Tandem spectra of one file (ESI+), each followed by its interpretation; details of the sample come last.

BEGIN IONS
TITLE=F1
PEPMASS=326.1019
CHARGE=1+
326.1025 100 C18H16NO5+ precursor
298.0705 78 C16H12NO5+ (C2H4 lost)
209.0958 28 C15H13O+ (C3H3NO4 lost)
254.0806 24 C15H12NO3+ (C3H4O2 lost)
58.0657 16 C3H8N+
299.0752 5
59.0496 5 C3H7O+
80.9479 5
308.1622 4
103.0542 3 C8H7+
185.1507 3
131.0495 3
51.0408 2
END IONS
Ion formula probably C18H16NO5+. (p = 0.61). Retention time: 3.5 min.

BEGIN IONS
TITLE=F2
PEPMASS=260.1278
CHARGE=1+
260.1277 100 C15H18NO3+ precursor
200.1069 40 C13H14NO+ (C2H4O2 lost)
228.1016 26 C14H14NO2+ (CH4O lost)
201.1113 3
149.0231 1
229.1048 1
57.0705 1
237.9082 1
END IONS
Ion formula C15H18NO3+; adduct and structure open. (p = 1.00). Retention time: 3.5 min.

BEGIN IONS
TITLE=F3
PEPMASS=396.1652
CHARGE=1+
396.1664 100 C19H26NO8+ precursor
350.1234 71 C17H20NO7+ (C2H6O lost)
204.1019 45 C12H14NO2+ (C7H12O6 lost)
222.1123 32 C12H16NO3+ (C7H10O5 lost)
364.1415 21
176.1071 13 C11H14NO+
250.1075 11 C13H16NO4+ (C6H10O4 lost)
300.0840 10 C13H16O8+•
188.1072 10 C12H14NO+
378.1537 9 C19H24NO7+ (H2O lost)
194.0804 7 C10H12NO3+
187.8893 6
97.1139 6
68.0856 6
74.9594 6
END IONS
Ion formula C19H26NO8+; adduct and structure open. (p = 0.96). Retention time: 3.5 min.

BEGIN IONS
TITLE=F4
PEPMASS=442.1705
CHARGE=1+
154.0862 100 C8H12NO2+
214.1073 97 C10H16NO4+
126.0913 36 C7H12NO+
223.0601 30 C11H11O5+
237.0756 24 C12H13O5+
242.1022 20 C11H16NO5+
410.1447 18 C19H24NO9+ (CH4O lost)
396.1286 17 C18H22NO9+ (C2H6O lost)
174.0759 15 C7H12NO4+
364.1021 14 C17H18NO8+ (C3H10O2 lost)
114.0550 13 C5H8NO2+
209.0444 13 C10H9O5+
191.0338 12 C10H7O4+
198.1123 11 C10H16NO3+
382.1127 10 C17H20NO9+ (C3H8O lost)
163.0390 10 C9H7O3+
336.1071 8 C16H18NO7+ (C4H10O3 lost)
69.0337 7 C4H5O+
END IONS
Precursor ion composition C20H28NO10+; no structure assigned. Retention time: 3.6 min.

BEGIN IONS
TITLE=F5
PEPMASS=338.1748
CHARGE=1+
306.1481 100 C20H20NO2+ (CH4O lost)
58.0656 58 C3H8N+
156.0768 13
307.1516 12
155.0688 11
217.1015 8 C17H13+ (C4H11NO3 lost)
184.0066 6
320.1470 6
84.0807 6 C5H10N+
154.0613 6
273.0977 5
288.1381 4 C20H18NO+ (CH6O2 lost)
195.0807 3
178.0862 3
120.0443 2
148.0508 2
END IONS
C21H24NO3+; most likely C21H23NO3 as [M+H]+. No structure assigned. (p = 0.93). Retention time: 3.6 min.

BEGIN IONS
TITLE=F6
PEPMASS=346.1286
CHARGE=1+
318.0967 100 C16H16NO6+ (C2H4 lost)
300.0858 86 C16H14NO5+ (C2H6O lost)
319.1000 11
301.0893 8
346.1282 4 C18H20NO6+ precursor
272.0913 3
END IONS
C18H20NO6+; most likely C18H19NO6 as [M+H]+. No structure assigned. (p = 0.95). Retention time: 3.7 min.

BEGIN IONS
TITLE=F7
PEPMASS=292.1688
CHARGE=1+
292.1688 100 C20H22NO+ precursor
84.0808 51 C5H10N+
229.1010 36 C18H13+ (C2H9NO lost)
58.0655 20 C3H8N+
219.1167 19 C17H15+ (C3H7NO lost)
91.0542 17 C7H7+
247.1113 14 C18H15O+ (C2H7N lost)
274.1584 9 C20H20N+ (H2O lost)
178.0775 7 C14H10+•
191.0853 7 C15H11+ (C5H11NO lost)
203.0852 6 C16H11+ (C4H11NO lost)
230.1043 4
219.0831 4
204.0929 4
228.0932 3
217.1013 2 C17H13+ (C3H9NO lost)
232.0883 2
231.1170 2
END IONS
C20H22NO+; most likely C20H21NO as [M+H]+. No structure assigned. (p = 0.92). Retention time: 3.7 min.
Structure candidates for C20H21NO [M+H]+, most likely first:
  CN(C)CCC=C1c2ccccc2C2OC2c2ccccc21, p=0.24
  CN(C)CCC=C1c2ccccc2CC(=O)c2ccccc21 (in silico), p=0.14
  not listed, p=0.62

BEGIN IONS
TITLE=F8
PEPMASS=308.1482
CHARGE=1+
308.1480 100 C16H22NO5+ precursor
58.0655 86 C3H8N+
262.1434 40 C15H20NO3+ (CH2O2 lost)
73.0650 32 C4H9O+
234.1123 16 C13H16NO3+ (C3H6O2 lost)
264.1589 15 C15H22NO3+ (CO2 lost)
216.1020 11 C13H14NO2+ (C3H8O3 lost)
190.1225 11 C12H16NO+ (C4H6O4 lost)
290.1375 7 C16H20NO4+ (H2O lost)
280.1175 6 C14H18NO5+ (C2H4 lost)
262.1146 4
55.0545 3
263.1466 3
131.9734 3
101.8950 3
158.1475 3
191.0862 3
59.0499 3
END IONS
C16H22NO5+; most likely C16H21NO5 as [M+H]+. No structure assigned. (p = 0.80). Retention time: 3.7 min.

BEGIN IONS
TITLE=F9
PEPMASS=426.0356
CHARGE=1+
156.0113 100 C6H6NO2S+
329.0255 38 C10H11N5O4S2+•
108.0444 16 C6H6NO+
247.0535 8 C12H11N2O2S+ (C3H5N3O2S2 lost)
426.0358 8 C15H16N5O4S3+ precursor
156.0807 7 C11H10N+
116.0277 7 C3H6N3S+
183.0913 5
92.0494 4 C6H6N+
330.0292 3
275.0587 3
93.0572 2
157.0154 2
311.0121 2
140.0164 2
END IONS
C15H16N5O4S3+; most likely C15H15N5O4S3 as [M+H]+. No structure assigned. (p = 1.00). Retention time: 3.7 min.
Structure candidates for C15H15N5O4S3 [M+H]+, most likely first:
  Cc1nnc(NS(=O)(=O)c2ccc(NS(=O)(=O)c3ccc(N)cc3)cc2)s1 (in silico), p=0.22
  not listed, p=0.78

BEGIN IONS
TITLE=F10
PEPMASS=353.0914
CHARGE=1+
353.0917 100 C14H17N4O5S+ precursor
156.0769 27 C6H10N3O2+ (C8H7NO3S lost)
155.0689 24 C6H9N3O2+•
134.0594 20 C8H8NO+
198.0214 17 C8H8NO3S+ (C6H9N3O2 lost)
108.0444 13 C6H6NO+
154.0614 12 C6H8N3O2+ (C8H9NO3S lost)
287.1129 10 C14H15N4O3+ (H2O2S lost)
90.9766 5
80.9480 5
218.0221 3
230.1397 3
199.1063 3
150.0558 3 C8H8NO2+
167.9586 2
83.9271 2
183.9186 2
95.8553 2
END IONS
Tentative: N4-Acetylsulfadimethoxine (C14H16N4O5S, [M+H]+), COc1cc(OC)nc(NS(=O)(=O)c2ccc(NC(C)=O)cc2)n1, or a close isomer. Retention time: 3.8 min.

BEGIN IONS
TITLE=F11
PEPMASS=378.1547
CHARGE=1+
332.1124 100 C17H18NO6+ (C2H6O lost)
216.1020 95 C13H14NO2+ (C6H10O5 lost)
360.1440 41 C19H22NO6+ (H2O lost)
288.1222 29 C16H18NO4+ (C3H6O3 lost)
286.1064 20 C16H16NO4+ (C3H8O3 lost)
260.1273 17 C15H18NO3+ (C4H6O4 lost)
228.1017 15 C14H14NO2+ (C5H10O5 lost)
217.1065 13
300.0868 11 C16H14NO5+ (C3H10O2 lost)
256.0953 9 C15H14NO3+ (C4H10O4 lost)
333.1164 9
255.0888 9
254.0808 9
188.1070 8 C12H14NO+ (C7H10O6 lost)
218.1176 7 C13H16NO2+ (C6H8O5 lost)
229.1094 7
314.1018 7 C17H16NO5+ (C2H8O2 lost)
361.1465 6
END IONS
Ion formula C19H24NO7+; adduct and structure open. (p = 0.99). Retention time: 3.8 min.

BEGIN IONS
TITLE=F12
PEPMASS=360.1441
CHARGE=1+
360.1442 100 C19H22NO6+ precursor
286.1070 21 C16H16NO4+ (C3H6O2 lost)
255.0885 16 C15H13NO3+•
314.1010 8 C17H16NO5+ (C2H6O lost)
332.1117 7 C17H18NO6+ (C2H4 lost)
254.0813 6 C15H12NO3+ (C4H10O3 lost)
226.0853 6 C14H12NO2+ (C5H10O4 lost)
80.9478 6
256.0927 4
189.1275 3 C13H17O+ (C6H5NO5 lost)
186.7764 3
130.8614 3
83.8929 3
END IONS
Ion formula C19H22NO6+; adduct and structure open. (p = 0.94). Retention time: 3.9 min.

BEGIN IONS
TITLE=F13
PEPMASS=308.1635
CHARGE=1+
58.0655 100 C3H8N+
308.1636 55 C20H22NO2+ precursor
191.0853 16 C15H11+ (C5H11NO2 lost)
90.9765 3
263.1057 3
80.9479 2
245.0947 2
END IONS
Ion formula C20H22NO2+; adduct and structure open. (p = 0.96). Retention time: 3.9 min.

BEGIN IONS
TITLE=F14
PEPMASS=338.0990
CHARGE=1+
338.0994 100 C17H17NNaO5+ precursor
320.0887 16 C17H15NNaO4+ (H2O lost)
321.0930 2
80.9479 1
END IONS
C17H17NNaO5+; most likely C17H17NO5 as [M+Na]+. No structure assigned. This ion alone may not settle the call. (p = 0.91). Retention time: 3.9 min.

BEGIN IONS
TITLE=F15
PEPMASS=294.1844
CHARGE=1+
294.1845 100 C20H24NO+ precursor
58.0656 74 C3H8N+
249.1270 56 C18H17O+ (C2H7N lost)
84.0808 28 C5H10N+
107.0491 17 C7H7O+ (C13H17N lost)
90.9766 16
133.0648 14 C9H9O+ (C11H15N lost)
91.0540 11 C7H7+
105.0699 11 C8H9+ (C12H15NO lost)
207.0800 10 C15H11O+ (C5H13N lost)
117.0696 8 C9H9+ (C11H15NO lost)
121.0650 7 C8H9O+ (C12H15N lost)
193.1009 6 C15H13+ (C5H11NO lost)
234.1034 4
250.1310 3
155.0852 3 C12H11+ (C8H13NO lost)
158.9641 3
221.0967 2
END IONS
C20H24NO+; most likely C20H23NO as [M+H]+. No structure assigned. (p = 0.95). Retention time: 3.9 min.
Structure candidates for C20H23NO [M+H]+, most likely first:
  CN(C)CCC=C1c2ccccc2CCc2cc(O)ccc21, p=0.22
  CN(C)CCC=C1c2ccccc2CCc2ccc(O)cc21, p=0.10
  CN(C)CCC=C1c2ccccc2CCc2c(O)cccc21 (in silico), p=0.03
  not listed, p=0.65

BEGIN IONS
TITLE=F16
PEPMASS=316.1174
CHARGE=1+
302.1015 100 C16H16NO5+ (CH2 lost)
284.0911 93 C16H14NO4+ (CH4O lost)
303.1048 11
285.0942 10
149.0596 3
316.1174 3 C17H18NO5+ precursor
END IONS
C17H18NO5+; most likely C17H17NO5 as [M+H]+. No structure assigned. (p = 0.98). Retention time: 3.9 min.

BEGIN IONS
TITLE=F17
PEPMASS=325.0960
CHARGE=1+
156.0113 100 C6H6NO2S+ (C7H11N3O2 lost)
325.0962 80 C13H17N4O4S+ precursor
142.0611 40 C5H8N3O2+ (C8H9NO2S lost)
170.0923 27 C7H12N3O2+ (C6H5NO2S lost)
108.0443 26 C6H6NO+
297.0645 22
92.0494 14 C6H6N+
231.0881 4
232.0387 4
58.0656 3
204.0072 2
157.0147 2
68.0497 2 C4H6N+
110.0599 2 C6H8NO+
END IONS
Level 3: related to the [M+H]+ ion of sulfacytine, CCn1ccc(NS(=O)(=O)c2ccc(N)cc2)nc1=O, with +CH2O (+30.0106 Da). That gives C13H16N4O4S ([M+H]+). Treat the relationship as a lead only. Retention time: 4.1 min.

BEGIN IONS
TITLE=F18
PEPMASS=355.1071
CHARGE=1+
305.0693 100 C13H13N4O3S+ (CH6O2 lost)
259.1184 81 C13H15N4O2+ (CH4O3S lost)
244.0950 21 C12H12N4O2+•
243.0873 17 C12H11N4O2+ (C2H8O3S lost)
257.1030 16 C13H13N4O2+ (CH6O3S lost)
323.0812 10 C13H15N4O4S+ (CH4O lost)
306.0720 8
260.1221 7
200.0818 6 C11H10N3O+ (C3H9NO4S lost)
156.0115 6 C6H6NO2S+ (C8H13N3O3 lost)
229.0717 5 C11H9N4O2+ (C3H10O3S lost)
186.0664 4 C10H8N3O+ (C4H11NO4S lost)
168.0768 4 C7H10N3O2+ (C7H9NO3S lost)
242.0916 4
174.1024 3
END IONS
C14H19N4O5S+; most likely C14H18N4O5S as [M+H]+. No structure assigned. (p = 0.97). Retention time: 4.1 min.

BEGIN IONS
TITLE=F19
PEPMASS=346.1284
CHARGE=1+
300.0859 100 C16H14NO5+ (C2H6O lost)
318.0966 67 C16H16NO6+ (C2H4 lost)
80.9478 18
301.0885 12
156.0116 4
90.9767 3
319.0992 3
108.0442 3
220.9349 2
142.8655 2
END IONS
C18H20NO6+; most likely C18H19NO6 as [M+H]+. No structure assigned. (p = 0.95). Retention time: 4.1 min.

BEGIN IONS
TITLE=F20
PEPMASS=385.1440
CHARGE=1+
198.1024 100
200.1182 82 C12H14N3+ (C6H7N3O2S lost)
385.1440 73 C18H21N6O2S+ precursor
214.0975 68 C12H12N3O+ (C6H9N3OS lost)
204.0438 47
262.0644 12 C12H12N3O2S+ (C6H9N3 lost)
199.1073 11
124.0869 11 C6H10N3+
232.9283 3
59.0496 3
215.1010 3
201.1205 3
302.0742 3
262.9790 2
168.0352 2
END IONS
C18H21N6O2S+; most likely C18H20N6O2S as [M+H]+. No structure assigned. Likely class: Benzene and substituted derivatives. (p = 0.99). Retention time: 4.2 min.
Structure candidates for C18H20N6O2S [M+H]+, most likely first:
  Cc1cc(C)nc(Nc2ccc(S(=O)(=O)Nc3nc(C)cc(C)n3)cc2)n1 (in silico), p=0.23
  not listed, p=0.77

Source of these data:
Instrument: Q Exactive
Method: C18 RP UHPLC positive, Q Exactive
Material: standard mix
Run type: standard
Dataset: Neurogerm Core buffer-stored samples.
